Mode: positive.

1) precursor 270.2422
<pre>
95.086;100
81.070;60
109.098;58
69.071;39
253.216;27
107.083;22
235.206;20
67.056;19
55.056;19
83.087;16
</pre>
Composition C16H32NO2+; not identified further. Retention 368 s.
Annotated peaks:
- m/z 55.056 C4H7+
- m/z 67.056 C5H7+
- m/z 69.071 C5H9+
- m/z 81.070 C6H9+ loss of C10H23NO2
- m/z 95.086 C7H11+ loss of C9H21NO2
- m/z 235.206 C16H27O+ loss of H2O + NH3
- m/z 253.216 C16H29O2+ loss of NH3

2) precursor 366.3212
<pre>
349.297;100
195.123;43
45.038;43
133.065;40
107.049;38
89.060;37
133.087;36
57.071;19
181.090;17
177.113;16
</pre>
C19H44NO5+; most likely C19H40O5 as [M+NH4]+. No structure assigned. Likely class: Organooxygen compounds. Retention 464 s.
Possible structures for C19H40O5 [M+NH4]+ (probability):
- 2-[2-[2-(2-undecoxyethoxy)ethoxy]ethoxy]ethanol, CCCCCCCCCCCOCCOCCOCCOCCO 0.49
- 2-[2-[2-[2-(8-methyldecoxy)ethoxy]ethoxy]ethoxy]ethanol, CCC(C)CCCCCCCOCCOCCOCCOCCO 0.06
- 2-[2-[2-[2-(9-methyldecoxy)ethoxy]ethoxy]ethoxy]ethanol, CC(C)CCCCCCCCOCCOCCOCCOCCO 0.04
- 2-[2-[2-[2-(5-methyldecoxy)ethoxy]ethoxy]ethoxy]ethanol, CCCCCC(C)CCCCOCCOCCOCCOCCO 0.04
- 2-[2-[2-[2-(3-methyldecoxy)ethoxy]ethoxy]ethoxy]ethanol, CCCCCCCC(C)CCOCCOCCOCCOCCO 0.03
- none of these 0.34
Annotated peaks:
- m/z 57.071 C4H9+
- m/z 107.049 C7H7O+
- m/z 195.123 C8H19O5+ loss of C11H25N
- m/z 349.297 C19H41O5+ loss of NH3

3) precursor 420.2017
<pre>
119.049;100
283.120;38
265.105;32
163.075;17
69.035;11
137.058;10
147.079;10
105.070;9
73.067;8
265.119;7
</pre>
Composition C22H30NO7+; not identified further. Retention 340 s.
Annotated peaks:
- m/z 69.035 C4H5O+
- m/z 105.070 C8H9+
- m/z 119.049 C8H7O+
- m/z 147.079 C10H11O+
- m/z 163.075 C10H11O2+
- m/z 265.105 C14H17O5+ loss of C8H13NO2

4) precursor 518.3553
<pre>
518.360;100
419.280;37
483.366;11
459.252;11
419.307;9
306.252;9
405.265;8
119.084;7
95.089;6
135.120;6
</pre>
C27H49N3NaO5+; most likely C27H49N3O5 as [M+Na]+. No structure assigned. This ion alone may not settle the call. Retention 476 s.

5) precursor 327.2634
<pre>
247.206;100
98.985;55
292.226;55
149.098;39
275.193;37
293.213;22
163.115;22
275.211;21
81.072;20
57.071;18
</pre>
Composition C18H35N2O3+; not identified further. This ion alone may not settle the call. Retention 379 s.
Annotated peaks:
- m/z 57.071 C4H9+
- m/z 247.206 C17H27O+ loss of CH8N2O2
- m/z 275.211 C17H27N2O+ loss of CH8O2
- m/z 292.226 C18H30NO2+ loss of H2O + NH3

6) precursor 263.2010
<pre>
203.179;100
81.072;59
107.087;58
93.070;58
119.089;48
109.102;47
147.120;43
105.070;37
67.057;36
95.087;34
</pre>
Composition C17H27O2+; not identified further. Retention 424 s.
Annotated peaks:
- m/z 93.070 C7H9+ loss of C10H18O2
- m/z 95.087 C7H11+ loss of C10H16O2
- m/z 105.070 C8H9+ loss of C9H18O2
- m/z 107.087 C8H11+ loss of C9H16O2
- m/z 109.102 C8H13+ loss of C9H14O2
- m/z 203.179 C15H23+ loss of C2H4O2

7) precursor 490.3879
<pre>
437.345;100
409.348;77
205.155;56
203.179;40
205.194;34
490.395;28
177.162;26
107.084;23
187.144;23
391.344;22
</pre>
Composition C30H52NO4+; not identified further. Likely class: Prenol lipids. Retention 455 s.
Annotated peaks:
- m/z 107.084 C8H11+
- m/z 177.162 C13H21+
- m/z 203.179 C15H23+
- m/z 205.194 C15H25+
- m/z 409.348 C29H45O+ loss of CH7NO3
- m/z 437.345 C30H45O2+ loss of 2 H2O + NH3

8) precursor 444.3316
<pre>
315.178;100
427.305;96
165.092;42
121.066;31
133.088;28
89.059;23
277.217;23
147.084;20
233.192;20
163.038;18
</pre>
Composition C24H46NO6+; not identified further. Likely class: Benzene and substituted derivatives. Retention 436 s.
Annotated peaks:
- m/z 121.066 C8H9O+
- m/z 163.038 C9H7O3+
- m/z 165.092 C10H13O2+
- m/z 233.192 C16H25O+
- m/z 315.178 C16H27O6+ loss of C8H19N
- m/z 427.305 C24H43O6+ loss of NH3

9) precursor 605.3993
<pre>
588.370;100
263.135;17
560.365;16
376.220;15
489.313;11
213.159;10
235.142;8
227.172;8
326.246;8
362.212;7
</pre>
C31H53N6O6+; most likely C31H49N5O6 as [M+NH4]+. No structure assigned. Retention 368 s.
Annotated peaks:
- m/z 213.159 C11H21N2O2+
- m/z 263.135 C9H19N4O5+
- m/z 489.313 C25H41N6O4+ loss of C6H12O2
- m/z 588.370 C31H50N5O6+ loss of NH3

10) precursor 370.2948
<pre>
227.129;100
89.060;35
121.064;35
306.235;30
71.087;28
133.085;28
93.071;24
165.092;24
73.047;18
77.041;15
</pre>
Composition C21H40NO4+; not identified further. Retention 468 s.
Annotated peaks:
- m/z 93.071 C7H9+
- m/z 121.064 C8H9O+
- m/z 165.092 C10H13O2+
- m/z 227.129 C12H19O4+ loss of C9H21N

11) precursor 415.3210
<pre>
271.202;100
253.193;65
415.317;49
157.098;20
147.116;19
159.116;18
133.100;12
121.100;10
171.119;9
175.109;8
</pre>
Putatively diosgenin (C27H42O3, [M+H]+): CC1CCC2(OC1)OC1CC3C4CC=C5CC(O)CCC5(C)C4CCC3(C)C1C2C. Compound class: Lipids and lipid-like molecules > Prenol lipids. Retention 448 s.
Annotated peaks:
- m/z 121.100 C9H13+
- m/z 133.100 C10H13+
- m/z 147.116 C11H15+
- m/z 159.116 C12H15+
- m/z 253.193 C19H25+ loss of C8H18O3
- m/z 271.202 C19H27O+ loss of C8H16O2
- m/z 415.317 precursor

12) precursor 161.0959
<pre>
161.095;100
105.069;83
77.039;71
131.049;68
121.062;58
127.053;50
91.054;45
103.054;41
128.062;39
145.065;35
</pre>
Composition C11H13O+; not identified further. Retention 407 s.
Annotated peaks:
- m/z 77.039 C6H5+ loss of C5H8O
- m/z 91.054 C7H7+ loss of C4H6O
- m/z 103.054 C8H7+ loss of C3H6O
- m/z 105.069 C8H9+ loss of C3H4O
- m/z 127.053 C10H7+ loss of CH6O
- m/z 131.049 C9H7O+ loss of C2H6
- m/z 145.065 C10H9O+ loss of CH4
- m/z 161.095 precursor

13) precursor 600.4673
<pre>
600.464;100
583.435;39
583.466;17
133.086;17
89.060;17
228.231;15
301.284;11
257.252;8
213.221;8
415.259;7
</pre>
Composition C30H66NO10+; not identified further. Likely class: Organooxygen compounds. Retention 477 s.
Annotated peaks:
- m/z 89.060 C4H9O2+
- m/z 133.086 C6H13O3+
- m/z 213.221 C14H29O+
- m/z 228.231 C14H30NO+
- m/z 583.435 C30H63O10+ loss of NH3
- m/z 600.464 precursor

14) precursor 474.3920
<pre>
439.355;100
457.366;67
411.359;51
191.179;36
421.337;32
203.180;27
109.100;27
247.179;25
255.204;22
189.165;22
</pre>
Composition C30H52NO3+; not identified further. Retention 491 s.
Possible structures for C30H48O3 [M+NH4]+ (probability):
- Betulinic Acid, C=C(C)C1CCC2(C(=O)O)CCC3(C)C(CCC4C5(C)CCC(O)C(C)(C)C5CCC43C)C12 0.10
- Ursolic acid, CC1CCC2(C(=O)O)CCC3(C)C(=CCC4C5(C)CCC(O)C(C)(C)C5CCC43C)C2C1C 0.06
- none of these 0.84
Annotated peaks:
- m/z 109.100 C8H13+
- m/z 189.165 C14H21+
- m/z 191.179 C14H23+
- m/z 203.180 C15H23+
- m/z 411.359 C29H47O+ loss of CH5NO2
- m/z 439.355 C30H47O2+ loss of H2O + NH3
- m/z 457.366 C30H49O3+ loss of NH3

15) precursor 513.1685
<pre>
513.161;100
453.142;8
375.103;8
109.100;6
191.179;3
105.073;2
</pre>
C29H30KO6+; most likely C29H30O6 as [M+K]+. No structure assigned. This ion alone may not settle the call. Retention 377 s.
Annotated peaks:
- m/z 109.100 C8H13+
- m/z 191.179 C14H23+
- m/z 453.142 C27H26KO4+ loss of C2H4O2
- m/z 513.161 precursor

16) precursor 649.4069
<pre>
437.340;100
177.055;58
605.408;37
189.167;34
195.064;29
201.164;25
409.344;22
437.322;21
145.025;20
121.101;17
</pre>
C40H57O7+; most likely C40H56O7 as [M+H]+. No structure assigned. Likely class: Prenol lipids. Retention 477 s.
Annotated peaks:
- m/z 121.101 C9H13+
- m/z 177.055 C10H9O3+
- m/z 195.064 C10H11O4+
- m/z 201.164 C15H21+
- m/z 409.344 C29H45O+
- m/z 437.340 C30H45O2+

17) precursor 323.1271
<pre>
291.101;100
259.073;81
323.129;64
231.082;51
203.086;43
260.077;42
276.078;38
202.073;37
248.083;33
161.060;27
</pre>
Composition C20H19O4+; not identified further. Retention 422 s.
Annotated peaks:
- m/z 161.060 C10H9O2+ loss of C10H10O2
- m/z 203.086 C16H11+ loss of C4H8O4
- m/z 231.082 C17H11O+ loss of C3H8O3
- m/z 259.073 C18H11O2+ loss of C2H8O2
- m/z 291.101 C19H15O3+ loss of CH4O
- m/z 323.129 precursor

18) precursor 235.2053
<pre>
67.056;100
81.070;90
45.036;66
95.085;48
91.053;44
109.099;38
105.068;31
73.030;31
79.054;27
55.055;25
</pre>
Composition C16H27O+; not identified further. Retention 463 s.
Annotated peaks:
- m/z 55.055 C4H7+ loss of C12H20O
- m/z 67.056 C5H7+ loss of C11H20O
- m/z 79.054 C6H7+ loss of C10H20O
- m/z 81.070 C6H9+ loss of C10H18O
- m/z 91.053 C7H7+ loss of C9H20O
- m/z 95.085 C7H11+ loss of C9H16O
- m/z 105.068 C8H9+ loss of C8H18O

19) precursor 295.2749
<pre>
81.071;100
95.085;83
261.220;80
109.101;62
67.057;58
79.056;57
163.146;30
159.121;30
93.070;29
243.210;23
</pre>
Composition C18H35N2O+; not identified further. This ion alone may not settle the call. Retention 486 s.
Annotated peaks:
- m/z 79.056 C6H7+
- m/z 81.071 C6H9+
- m/z 93.070 C7H9+
- m/z 95.085 C7H11+
- m/z 109.101 C8H13+ loss of C10H22N2O

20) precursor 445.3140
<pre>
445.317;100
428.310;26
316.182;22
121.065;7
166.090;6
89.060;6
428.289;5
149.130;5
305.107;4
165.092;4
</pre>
C22H46NaO7+; most likely C22H46O7 as [M+Na]+. No structure assigned. This ion alone may not settle the call. Retention 435 s.
Annotated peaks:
- m/z 89.060 C4H9O2+
- m/z 121.065 C8H9O+
- m/z 165.092 C10H13O2+
- m/z 445.317 precursor

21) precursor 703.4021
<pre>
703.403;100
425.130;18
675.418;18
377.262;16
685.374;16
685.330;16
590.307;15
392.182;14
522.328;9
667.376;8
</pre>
Ion C46H53F2N2O2+; neutral C46H52F2N2O2, RDBE 21; structure open. Retention 323 s.
Annotated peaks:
- m/z 425.130 C28H19F2O2+
- m/z 675.418 C45H53F2N2O+ loss of CO
- m/z 703.403 precursor

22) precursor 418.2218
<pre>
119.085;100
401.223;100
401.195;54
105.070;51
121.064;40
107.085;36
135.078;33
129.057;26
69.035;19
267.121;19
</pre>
Composition C23H32NO6+; not identified further. Retention 344 s.
Annotated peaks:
- m/z 105.070 C8H9+
- m/z 107.085 C8H11+
- m/z 119.085 C9H11+
- m/z 121.064 C8H9O+
- m/z 267.121 C14H19O5+ loss of C9H13NO
- m/z 401.195 C23H29O6+ loss of NH3

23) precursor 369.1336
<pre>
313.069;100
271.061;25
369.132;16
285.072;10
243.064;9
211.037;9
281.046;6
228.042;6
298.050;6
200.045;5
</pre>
C21H21O6+; most likely C21H20O6 as [M+H]+. No structure assigned. Retention 320 s.
Possible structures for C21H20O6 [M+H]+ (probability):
- Glycycoumarin, COc1c(CC=C(C)C)c(O)cc2oc(=O)c(-c3ccc(O)cc3O)cc12 0.29
- Glicoricone, COc1c(CC=C(C)C)c(O)cc(O)c1-c1coc2cc(O)ccc2c1=O 0.08
- 7-O-Methylluteone, COc1cc2occ(-c3ccc(O)cc3O)c(=O)c2c(O)c1CC=C(C)C 0.06
- COc1cc(O)c(CC=C(C)C)c(O)c1-c1coc2cc(O)ccc2c1=O (in silico) 0.05
- COc1cc(-c2coc3c(CC=C(C)C)c(O)ccc3c2=O)c(O)cc1O (in silico) 0.04
- none of these 0.48
Annotated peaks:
- m/z 211.037 C13H7O3+ loss of C8H14O3
- m/z 243.064 C14H11O4+ loss of C7H10O2
- m/z 271.061 C15H11O5+ loss of C6H10O
- m/z 281.046 C16H9O5+ loss of C5H12O
- m/z 313.069 C17H13O6+ loss of C4H8
- m/z 369.132 precursor

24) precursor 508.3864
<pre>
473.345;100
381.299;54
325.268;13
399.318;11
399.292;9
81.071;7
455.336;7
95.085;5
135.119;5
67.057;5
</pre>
C26H54NO8+; most likely C26H50O8 as [M+NH4]+. No structure assigned. Likely class: Glycerolipids. Retention 449 s.
Possible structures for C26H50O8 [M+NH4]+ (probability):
- bis(2,3-dihydroxypropyl) icosanedioate, O=C(CCCCCCCCCCCCCCCCCCC(=O)OCC(O)CO)OCC(O)CO 0.44
- O=C(CCCCCCCCCCCCCCCCCCC(=O)OC(CO)CO)OC(CO)CO (in silico) 0.06
- bis(2,3-dihydroxypropyl) 2-ethyloctadecanedioate, CCC(CCCCCCCCCCCCCCCC(=O)OCC(O)CO)C(=O)OCC(O)CO 0.03
- none of these 0.47
Annotated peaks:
- m/z 81.071 C6H9+
- m/z 95.085 C7H11+
- m/z 381.299 C23H41O4+ loss of C3H13NO4
- m/z 455.336 C26H47O6+ loss of 2 H2O + NH3
- m/z 473.345 C26H49O7+ loss of H2O + NH3

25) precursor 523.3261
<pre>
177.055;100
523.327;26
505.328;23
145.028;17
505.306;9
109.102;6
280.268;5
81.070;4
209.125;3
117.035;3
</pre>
C29H47O8+; most likely C29H46O8 as [M+H]+. No structure assigned. Retention 458 s.
Possible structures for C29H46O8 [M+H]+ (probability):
- COc1cc(C=CC(=O)OCCCCCCCCCCCCCCCC(=O)OC(CO)CO)ccc1O 0.16
- COc1cc(C=CC(=O)OCCCCCCCCCCCCCCCC(=O)OCC(O)CO)ccc1O (in silico) 0.15
- none of these 0.69
Annotated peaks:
- m/z 81.070 C6H9+
- m/z 109.102 C8H13+
- m/z 145.028 C9H5O2+
- m/z 177.055 C10H9O3+
- m/z 523.327 precursor

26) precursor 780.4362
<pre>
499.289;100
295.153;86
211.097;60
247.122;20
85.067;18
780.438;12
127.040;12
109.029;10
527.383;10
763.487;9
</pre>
Composition C37H66NO16+; not identified further. Likely class: Saccharolipids. Retention 486 s.
Annotated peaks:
- m/z 109.029 C6H5O2+
- m/z 127.040 C6H7O3+
- m/z 211.097 C11H15O4+
- m/z 295.153 C16H23O5+
- m/z 499.289 C26H43O9+
- m/z 527.383 C26H55O10+
- m/z 780.438 precursor

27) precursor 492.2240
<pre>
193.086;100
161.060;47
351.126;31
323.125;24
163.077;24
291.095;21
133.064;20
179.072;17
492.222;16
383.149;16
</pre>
Composition C25H34NO9+; not identified further. Retention 300 s.
Annotated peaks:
- m/z 133.064 C9H9O+
- m/z 161.060 C10H9O2+
- m/z 179.072 C10H11O3+
- m/z 193.086 C11H13O3+
- m/z 383.149 C22H23O6+ loss of C3H11NO3
- m/z 492.222 precursor

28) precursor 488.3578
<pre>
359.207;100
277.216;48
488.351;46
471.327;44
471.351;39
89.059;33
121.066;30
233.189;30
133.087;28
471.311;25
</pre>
Composition C26H50NO7+; not identified further. Retention 434 s.
Annotated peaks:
- m/z 121.066 C8H9O+
- m/z 233.189 C16H25O+
- m/z 359.207 C18H31O7+ loss of C8H19N
- m/z 471.327 C26H47O7+ loss of NH3

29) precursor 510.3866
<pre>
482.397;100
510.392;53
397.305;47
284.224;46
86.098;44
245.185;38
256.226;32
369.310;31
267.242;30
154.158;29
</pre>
C28H52N3O5+; most likely C28H51N3O5 as [M+H]+. No structure assigned. Likely class: Peptidomimetics. Retention 491 s.
Annotated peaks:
- m/z 86.098 C5H12N+
- m/z 154.158 C10H20N+
- m/z 245.185 C12H25N2O3+
- m/z 256.226 C15H30NO2+
- m/z 267.242 C16H31N2O+
- m/z 284.224 C16H30NO3+
- m/z 369.310 C21H41N2O3+ loss of C7H11NO2
- m/z 397.305 C22H41N2O4+ loss of C6H11NO
- m/z 482.397 C27H52N3O4+ loss of CO
- m/z 510.392 precursor

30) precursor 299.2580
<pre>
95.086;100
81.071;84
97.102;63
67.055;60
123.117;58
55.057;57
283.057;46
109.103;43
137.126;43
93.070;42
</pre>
Composition C18H35O3+; not identified further. Retention 478 s.
Annotated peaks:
- m/z 67.055 C5H7+
- m/z 81.071 C6H9+
- m/z 93.070 C7H9+
- m/z 95.086 C7H11+
- m/z 97.102 C7H13+
- m/z 123.117 C9H15+ loss of C9H20O3

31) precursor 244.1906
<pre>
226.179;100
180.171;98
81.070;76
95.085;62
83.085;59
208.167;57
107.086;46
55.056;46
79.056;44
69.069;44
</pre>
C13H26NO3+; most likely C13H25NO3 as [M+H]+. No structure assigned. Likely class: Fatty Acyls. Retention 294 s.
Possible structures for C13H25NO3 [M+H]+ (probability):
- 13-amino-13-oxotridecanoic acid, NC(=O)CCCCCCCCCCCC(=O)O (in silico) 0.21
- none of these 0.79
Annotated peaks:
- m/z 55.056 C4H7+ loss of C9H19NO3
- m/z 69.069 C5H9+ loss of C8H17NO3
- m/z 81.070 C6H9+ loss of C7H17NO3
- m/z 83.085 C6H11+ loss of C7H15NO3
- m/z 95.085 C7H11+ loss of C6H15NO3
- m/z 107.086 C8H11+ loss of C5H15NO3
- m/z 208.167 C13H22NO+ loss of 2 H2O
- m/z 226.179 C13H24NO2+ loss of H2O

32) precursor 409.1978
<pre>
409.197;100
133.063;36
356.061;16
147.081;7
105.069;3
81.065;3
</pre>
Composition C23H30NaO5+; not identified further. This ion alone may not settle the call. Retention 389 s.
Annotated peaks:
- m/z 105.069 C8H9+
- m/z 147.081 C10H11O+
- m/z 409.197 precursor

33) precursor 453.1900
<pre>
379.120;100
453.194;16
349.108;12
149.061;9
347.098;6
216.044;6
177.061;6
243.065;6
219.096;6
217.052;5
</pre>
Composition C26H29O7+; not identified further. Possibly formed in the source. Retention 393 s.
Annotated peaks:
- m/z 149.061 C9H9O2+
- m/z 243.065 C14H11O4+
- m/z 349.108 C21H17O5+ loss of C5H12O2
- m/z 379.120 C22H19O6+ loss of C4H10O
- m/z 453.194 precursor

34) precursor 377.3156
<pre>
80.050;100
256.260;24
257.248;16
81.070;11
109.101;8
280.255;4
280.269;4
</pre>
Composition C23H41N2O2+; not identified further. Retention 400 s.
Annotated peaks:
- m/z 80.050 C5H6N+
- m/z 81.070 C6H9+
- m/z 109.101 C8H13+
- m/z 257.248 C16H33O2+ loss of C7H8N2

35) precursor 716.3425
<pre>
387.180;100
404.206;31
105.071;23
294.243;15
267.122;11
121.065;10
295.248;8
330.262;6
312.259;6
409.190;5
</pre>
Unassigned. Retention 329 s.

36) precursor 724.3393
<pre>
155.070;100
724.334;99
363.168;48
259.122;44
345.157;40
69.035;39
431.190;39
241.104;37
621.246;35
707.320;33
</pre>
Composition C32H54NO17+; not identified further. Likely class: Carboxylic acids and derivatives. Retention 314 s.
Annotated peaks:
- m/z 69.035 C4H5O+
- m/z 155.070 C8H11O3+
- m/z 431.190 C20H31O10+
- m/z 724.334 precursor

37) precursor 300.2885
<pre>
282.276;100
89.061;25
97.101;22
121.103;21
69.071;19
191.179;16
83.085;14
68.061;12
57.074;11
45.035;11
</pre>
Composition C18H38NO2+; not identified further. Likely class: Fatty Acyls. Retention 424 s.
Possible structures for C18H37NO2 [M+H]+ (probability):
- 18-aminooctadecanoic acid, NCCCCCCCCCCCCCCCCCC(=O)O 0.42
- 17-aminooctadecanoic acid, CC(N)CCCCCCCCCCCCCCCC(=O)O 0.04
- none of these 0.54
Annotated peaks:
- m/z 69.071 C5H9+
- m/z 83.085 C6H11+
- m/z 97.101 C7H13+
- m/z 121.103 C9H13+ loss of C9H25NO2
- m/z 282.276 C18H36NO+ loss of H2O

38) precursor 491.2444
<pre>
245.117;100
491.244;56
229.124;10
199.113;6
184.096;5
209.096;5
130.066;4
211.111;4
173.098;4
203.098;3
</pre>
Composition C30H35O6+; not identified further. Likely class: Prenol lipids. Retention 317 s.
Annotated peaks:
- m/z 199.113 C14H15O+
- m/z 209.096 C15H13O+
- m/z 229.124 C15H17O2+
- m/z 245.117 C15H17O3+
- m/z 491.244 precursor

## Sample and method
Source given for the study: unidentified soil organisms
Acquired on: TripleTOF 5600
Method: positive mode, TripleTOF 5600
Material: soil
Study: Nitrogen deposition soil samples
Accession: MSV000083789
